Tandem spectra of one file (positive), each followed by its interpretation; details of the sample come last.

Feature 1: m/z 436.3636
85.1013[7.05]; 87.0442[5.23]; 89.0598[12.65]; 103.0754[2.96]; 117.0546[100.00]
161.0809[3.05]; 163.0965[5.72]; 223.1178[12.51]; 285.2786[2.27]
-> Likely formula C23H46O6 ([M+NH4]+, ion C23H50NO6+). It comes off at 692 s.
Peak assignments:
- 85.1013 = C6H13+
- 87.0442 = C4H7O2+
- 117.0546 = C5H9O3+
- 163.0965 = C7H15O4+
- 223.1178 = C9H19O6+
Candidates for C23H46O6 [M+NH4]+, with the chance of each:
- CCCCCCCCCCCCCCOCCOCCOCCOCC(=O)OC (in silico) 20%
- something else 80%

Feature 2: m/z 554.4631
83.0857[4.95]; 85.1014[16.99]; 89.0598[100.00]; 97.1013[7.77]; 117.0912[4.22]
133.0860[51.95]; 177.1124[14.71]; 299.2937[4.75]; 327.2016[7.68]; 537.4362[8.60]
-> Likely formula C29H60O8 ([M+NH4]+, ion C29H64NO8+). Class: Organooxygen compounds. It comes off at 693 s.
Peak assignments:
- 83.0857 = C6H11+
- 85.1014 = C6H13+
- 97.1013 = C7H13+
- 117.0912 = C6H13O2+
- 299.2937 = C19H39O2+
- 327.2016 = C14H31O8+
- 537.4362 = C29H61O8+ (NH3 lost)
Candidates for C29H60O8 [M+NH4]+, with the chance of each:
- CCCCCCCCCCCCCCCOCCOCCOCCOCCOCCOCCOCCO 48%
- something else 52%

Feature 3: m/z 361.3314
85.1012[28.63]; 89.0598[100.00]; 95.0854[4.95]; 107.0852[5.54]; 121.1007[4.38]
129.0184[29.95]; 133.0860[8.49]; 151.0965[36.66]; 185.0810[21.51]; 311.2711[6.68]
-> The ion is C21H45O4+. Class: Organooxygen compounds. It comes off at 697 s.
Peak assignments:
- 85.1012 = C6H13+
- 95.0854 = C7H11+
- 107.0852 = C8H11+
- 121.1007 = C9H13+
- 151.0965 = C6H15O4+

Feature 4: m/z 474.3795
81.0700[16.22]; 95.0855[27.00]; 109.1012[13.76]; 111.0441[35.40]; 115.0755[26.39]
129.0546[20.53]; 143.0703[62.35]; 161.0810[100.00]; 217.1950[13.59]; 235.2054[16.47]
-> Likely formula C26H48O6 ([M+NH4]+, ion C26H52NO6+). Class: Fatty Acyls. It comes off at 699 s.
Peak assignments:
- 81.0700 = C6H9+
- 95.0855 = C7H11+
- 109.1012 = C8H13+
- 111.0441 = C6H7O2+
- 115.0755 = C6H11O2+
- 129.0546 = C6H9O3+
- 143.0703 = C7H11O3+
- 161.0810 = C7H13O4+
- 217.1950 = C16H25+
- 235.2054 = C16H27O+

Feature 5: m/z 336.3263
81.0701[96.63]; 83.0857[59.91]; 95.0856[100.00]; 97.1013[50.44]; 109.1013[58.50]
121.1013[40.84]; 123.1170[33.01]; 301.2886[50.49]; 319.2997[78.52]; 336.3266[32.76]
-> Likely formula C22H41NO ([M+H]+, ion C22H42NO+). It comes off at 704 s.
Peak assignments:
- 81.0701 = C6H9+
- 83.0857 = C6H11+
- 95.0856 = C7H11+
- 97.1013 = C7H13+
- 109.1013 = C8H13+
- 121.1013 = C9H13+
- 123.1170 = C9H15+
- 301.2886 = C22H37+ (H2O + NH3 lost)
- 319.2997 = C22H39O+ (NH3 lost)
- 336.3266 = precursor

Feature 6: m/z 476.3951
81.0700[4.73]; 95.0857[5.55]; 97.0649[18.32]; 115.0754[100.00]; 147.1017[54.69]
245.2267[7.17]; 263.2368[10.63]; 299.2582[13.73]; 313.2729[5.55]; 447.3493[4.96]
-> Likely formula C26H50O6 ([M+NH4]+, ion C26H54NO6+). Class: Fatty Acyls. It comes off at 705 s.
Peak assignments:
- 81.0700 = C6H9+
- 95.0857 = C7H11+
- 97.0649 = C6H9O+
- 115.0754 = C6H11O2+
- 147.1017 = C7H15O3+
- 245.2267 = C18H29+
- 299.2582 = C18H35O3+ (C8H19NO3 lost)
- 313.2729 = C19H37O3+ (C7H17NO3 lost)

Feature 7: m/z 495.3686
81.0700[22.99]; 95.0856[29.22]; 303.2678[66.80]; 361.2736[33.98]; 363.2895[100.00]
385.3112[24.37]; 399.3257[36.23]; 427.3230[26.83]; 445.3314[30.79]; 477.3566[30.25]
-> The ion is C29H51O6+. It comes off at 711 s.
Peak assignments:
- 81.0700 = C6H9+
- 95.0856 = C7H11+
- 303.2678 = C21H35O+ (C8H16O5 lost)
- 361.2736 = C23H37O3+ (C6H14O3 lost)
- 363.2895 = C23H39O3+ (C6H12O3 lost)
- 385.3112 = C26H41O2+ (C3H10O4 lost)
- 399.3257 = C27H43O2+ (C2H8O4 lost)
- 445.3314 = C28H45O4+ (CH6O2 lost)
- 477.3566 = C29H49O5+ (H2O lost)

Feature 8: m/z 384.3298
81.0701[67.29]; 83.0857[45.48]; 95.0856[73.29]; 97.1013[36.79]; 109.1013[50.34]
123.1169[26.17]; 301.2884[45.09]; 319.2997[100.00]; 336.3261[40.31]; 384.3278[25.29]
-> Likely formula C23H45NOS ([M+H]+, ion C23H46NOS+). It comes off at 712 s.
Peak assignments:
- 81.0701 = C6H9+
- 83.0857 = C6H11+
- 95.0856 = C7H11+
- 97.1013 = C7H13+
- 109.1013 = C8H13+
- 123.1169 = C9H15+
- 301.2884 = C22H37+ (CH9NOS lost)
- 319.2997 = C22H39O+ (CH7NS lost)
- 336.3261 = C22H42NO+ (CH4S lost)
- 384.3278 = precursor

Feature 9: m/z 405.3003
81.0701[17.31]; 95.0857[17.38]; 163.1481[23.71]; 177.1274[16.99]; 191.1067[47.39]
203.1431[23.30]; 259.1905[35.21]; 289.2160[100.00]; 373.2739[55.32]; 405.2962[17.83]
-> The ion is C25H41O4+. It comes off at 712 s.
Peak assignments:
- 81.0701 = C6H9+
- 95.0857 = C7H11+
- 163.1481 = C12H19+
- 177.1274 = C12H17O+
- 191.1067 = C12H15O2+
- 203.1431 = C14H19O+
- 259.1905 = C14H27O4+ (C11H14 lost)
- 289.2160 = C19H29O2+ (C6H12O2 lost)
- 373.2739 = C24H37O3+ (CH4O lost)
- 405.2962 = precursor

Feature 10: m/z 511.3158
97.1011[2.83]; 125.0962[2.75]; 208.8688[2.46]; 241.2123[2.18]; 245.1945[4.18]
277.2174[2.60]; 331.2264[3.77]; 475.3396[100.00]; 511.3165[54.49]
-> Unknown. It comes off at 717 s.

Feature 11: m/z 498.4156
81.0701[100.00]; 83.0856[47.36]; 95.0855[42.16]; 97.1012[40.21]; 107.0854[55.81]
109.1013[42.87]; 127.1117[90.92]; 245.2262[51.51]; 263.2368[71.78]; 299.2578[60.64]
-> Likely formula C29H52O5 ([M+NH4]+, ion C29H56NO5+). It comes off at 721 s.
Peak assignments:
- 81.0701 = C6H9+
- 83.0856 = C6H11+
- 95.0855 = C7H11+
- 97.1012 = C7H13+
- 107.0854 = C8H11+
- 109.1013 = C8H13+
- 127.1117 = C8H15O+
- 245.2262 = C18H29+
- 263.2368 = C18H31O+
- 299.2578 = C18H35O3+ (C11H21NO2 lost)

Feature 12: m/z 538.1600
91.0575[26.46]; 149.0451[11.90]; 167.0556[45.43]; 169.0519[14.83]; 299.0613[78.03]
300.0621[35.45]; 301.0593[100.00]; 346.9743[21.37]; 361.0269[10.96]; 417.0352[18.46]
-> No confident match or formula. It comes off at 723 s.

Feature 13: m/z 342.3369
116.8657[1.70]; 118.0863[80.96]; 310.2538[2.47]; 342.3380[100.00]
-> The ion is C21H44NO2+. It comes off at 731 s.
Peak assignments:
- 118.0863 = C5H12NO2+
- 342.3380 = precursor

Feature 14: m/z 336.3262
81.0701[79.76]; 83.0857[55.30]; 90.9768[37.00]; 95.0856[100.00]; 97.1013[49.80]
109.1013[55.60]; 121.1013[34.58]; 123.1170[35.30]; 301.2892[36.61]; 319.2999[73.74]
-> Likely formula C22H41NO ([M+H]+, ion C22H42NO+). It comes off at 732 s.
Peak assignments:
- 81.0701 = C6H9+
- 83.0857 = C6H11+
- 95.0856 = C7H11+
- 97.1013 = C7H13+
- 109.1013 = C8H13+
- 121.1013 = C9H13+
- 123.1170 = C9H15+
- 301.2892 = C22H37+ (H2O + NH3 lost)
- 319.2999 = C22H39O+ (NH3 lost)

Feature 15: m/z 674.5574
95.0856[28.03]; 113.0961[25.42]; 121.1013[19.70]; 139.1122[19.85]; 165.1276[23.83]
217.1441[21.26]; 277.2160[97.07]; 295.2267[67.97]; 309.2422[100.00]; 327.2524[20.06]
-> Likely formula C38H72O8 ([M+NH4]+, ion C38H76NO8+). It comes off at 735 s.
Peak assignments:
- 95.0856 = C7H11+
- 113.0961 = C7H13O+
- 121.1013 = C9H13+
- 139.1122 = C9H15O+
- 165.1276 = C11H17O+
- 217.1441 = C11H21O4+
- 277.2160 = C18H29O2+
- 295.2267 = C18H31O3+
- 309.2422 = C19H33O3+
- 327.2524 = C19H35O4+

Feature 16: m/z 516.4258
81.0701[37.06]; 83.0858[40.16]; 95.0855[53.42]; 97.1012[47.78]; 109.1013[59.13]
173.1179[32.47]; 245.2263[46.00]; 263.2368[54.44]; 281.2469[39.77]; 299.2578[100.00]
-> Likely formula C29H54O6 ([M+NH4]+, ion C29H58NO6+). It comes off at 741 s.
Peak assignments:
- 81.0701 = C6H9+
- 83.0858 = C6H11+
- 95.0855 = C7H11+
- 97.1012 = C7H13+
- 109.1013 = C8H13+
- 173.1179 = C9H17O3+
- 245.2263 = C18H29+
- 263.2368 = C18H31O+
- 281.2469 = C18H33O2+
- 299.2578 = C18H35O3+

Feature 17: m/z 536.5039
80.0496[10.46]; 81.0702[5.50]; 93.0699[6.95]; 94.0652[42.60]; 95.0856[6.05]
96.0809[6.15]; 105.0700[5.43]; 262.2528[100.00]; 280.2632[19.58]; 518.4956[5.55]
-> Likely formula C34H65NO3 ([M+H]+, ion C34H66NO3+). It comes off at 744 s.
Peak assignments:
- 80.0496 = C5H6N+
- 81.0702 = C6H9+
- 93.0699 = C7H9+
- 94.0652 = C6H8N+
- 95.0856 = C7H11+
- 96.0809 = C6H10N+
- 105.0700 = C8H9+
- 262.2528 = C18H32N+
- 280.2632 = C18H34NO+

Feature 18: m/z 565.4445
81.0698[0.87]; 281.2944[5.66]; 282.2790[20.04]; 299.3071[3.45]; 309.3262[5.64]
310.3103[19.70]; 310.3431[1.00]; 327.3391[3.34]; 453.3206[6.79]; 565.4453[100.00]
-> Not annotated. It comes off at 745 s.

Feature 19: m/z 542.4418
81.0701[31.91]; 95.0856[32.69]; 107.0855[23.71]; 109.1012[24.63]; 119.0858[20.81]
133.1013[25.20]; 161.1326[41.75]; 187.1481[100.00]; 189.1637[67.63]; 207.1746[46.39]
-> Likely formula C31H56O6 ([M+NH4]+, ion C31H60NO6+). It comes off at 747 s.
Peak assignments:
- 81.0701 = C6H9+
- 95.0856 = C7H11+
- 107.0855 = C8H11+
- 109.1012 = C8H13+
- 119.0858 = C9H11+
- 133.1013 = C10H13+
- 161.1326 = C12H17+
- 187.1481 = C14H19+
- 189.1637 = C14H21+
- 207.1746 = C14H23O+

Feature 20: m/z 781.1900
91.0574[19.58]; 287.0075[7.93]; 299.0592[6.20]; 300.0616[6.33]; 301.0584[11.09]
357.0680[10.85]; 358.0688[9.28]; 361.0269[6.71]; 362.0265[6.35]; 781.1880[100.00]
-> Unknown. It comes off at 758 s.

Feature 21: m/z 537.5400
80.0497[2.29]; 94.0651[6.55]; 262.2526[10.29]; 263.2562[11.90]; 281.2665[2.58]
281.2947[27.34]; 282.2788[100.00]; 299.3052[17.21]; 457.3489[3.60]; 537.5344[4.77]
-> No annotation. It comes off at 778 s.

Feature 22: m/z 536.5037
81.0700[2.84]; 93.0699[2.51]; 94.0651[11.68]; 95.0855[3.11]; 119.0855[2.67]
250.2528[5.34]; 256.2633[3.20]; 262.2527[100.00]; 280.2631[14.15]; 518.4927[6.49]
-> Likely formula C34H65NO3 ([M+H]+, ion C34H66NO3+). It comes off at 782 s.
Peak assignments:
- 94.0651 = C6H8N+
- 250.2528 = C17H32N+
- 262.2527 = C18H32N+
- 280.2631 = C18H34NO+
- 518.4927 = C34H64NO2+ (H2O lost)

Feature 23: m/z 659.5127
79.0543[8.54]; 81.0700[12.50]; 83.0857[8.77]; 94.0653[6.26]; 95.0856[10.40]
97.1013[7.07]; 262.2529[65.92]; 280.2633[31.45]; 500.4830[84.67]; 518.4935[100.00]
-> Likely formula C36H71N2O6P ([M+H]+, ion C36H72N2O6P+). Class: Organic phosphoric acids and derivatives. It comes off at 787 s.
Peak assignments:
- 79.0543 = C6H7+
- 81.0700 = C6H9+
- 83.0857 = C6H11+
- 94.0653 = C6H8N+
- 95.0856 = C7H11+
- 97.1013 = C7H13+
- 262.2529 = C18H32N+
- 280.2633 = C18H34NO+
- 500.4830 = C34H62NO+ (C2H10NO5P lost)
- 518.4935 = C34H64NO2+ (C2H8NO4P lost)

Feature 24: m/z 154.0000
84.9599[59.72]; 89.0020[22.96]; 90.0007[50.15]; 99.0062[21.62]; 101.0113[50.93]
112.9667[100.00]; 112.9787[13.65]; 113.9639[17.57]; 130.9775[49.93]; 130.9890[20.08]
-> Unknown. It comes off at 791 s.

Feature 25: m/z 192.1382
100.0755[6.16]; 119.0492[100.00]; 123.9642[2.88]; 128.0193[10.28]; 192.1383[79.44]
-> The ion is C12H18NO+. Class: Benzene and substituted derivatives. It comes off at 796 s.
Peak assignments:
- 100.0755 = C5H10NO+ (C7H8 lost)
- 119.0492 = C8H7O+ (C4H11N lost)
- 192.1383 = precursor

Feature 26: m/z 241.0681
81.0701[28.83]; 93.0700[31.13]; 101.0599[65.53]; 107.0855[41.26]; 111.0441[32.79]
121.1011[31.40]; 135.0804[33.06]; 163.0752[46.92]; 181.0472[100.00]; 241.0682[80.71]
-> Likely formula C9H14O6 ([M+Na]+, ion C9H14NaO6+). It comes off at 818 s.
Peak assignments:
- 81.0701 = C6H9+ (C3H5NaO6 lost)
- 93.0700 = C7H9+ (C2H5NaO6 lost)
- 101.0599 = C5H9O2+ (C4H5NaO4 lost)
- 111.0441 = C6H7O2+ (C3H7NaO4 lost)
- 181.0472 = C7H10NaO4+ (C2H4O2 lost)
- 241.0682 = precursor
Candidates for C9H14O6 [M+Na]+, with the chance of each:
- triacetin, CC(=O)OCC(COC(C)=O)OC(C)=O 16%
- something else 84%

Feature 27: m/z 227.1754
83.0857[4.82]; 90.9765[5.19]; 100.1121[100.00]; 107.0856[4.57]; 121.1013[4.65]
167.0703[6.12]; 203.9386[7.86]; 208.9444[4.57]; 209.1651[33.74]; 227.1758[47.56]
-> The ion is C12H23N2O2+. It comes off at 832 s.
Peak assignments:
- 83.0857 = C6H11+ (C6H12N2O2 lost)
- 100.1121 = C6H14N+ (C6H9NO2 lost)
- 107.0856 = C8H11+ (C4H12N2O2 lost)
- 121.1013 = C9H13+ (C3H10N2O2 lost)
- 209.1651 = C12H21N2O+ (H2O lost)
- 227.1758 = precursor

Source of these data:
Source given for the study: environmental samples
Mass spectrometer: Q Exactive
Preparation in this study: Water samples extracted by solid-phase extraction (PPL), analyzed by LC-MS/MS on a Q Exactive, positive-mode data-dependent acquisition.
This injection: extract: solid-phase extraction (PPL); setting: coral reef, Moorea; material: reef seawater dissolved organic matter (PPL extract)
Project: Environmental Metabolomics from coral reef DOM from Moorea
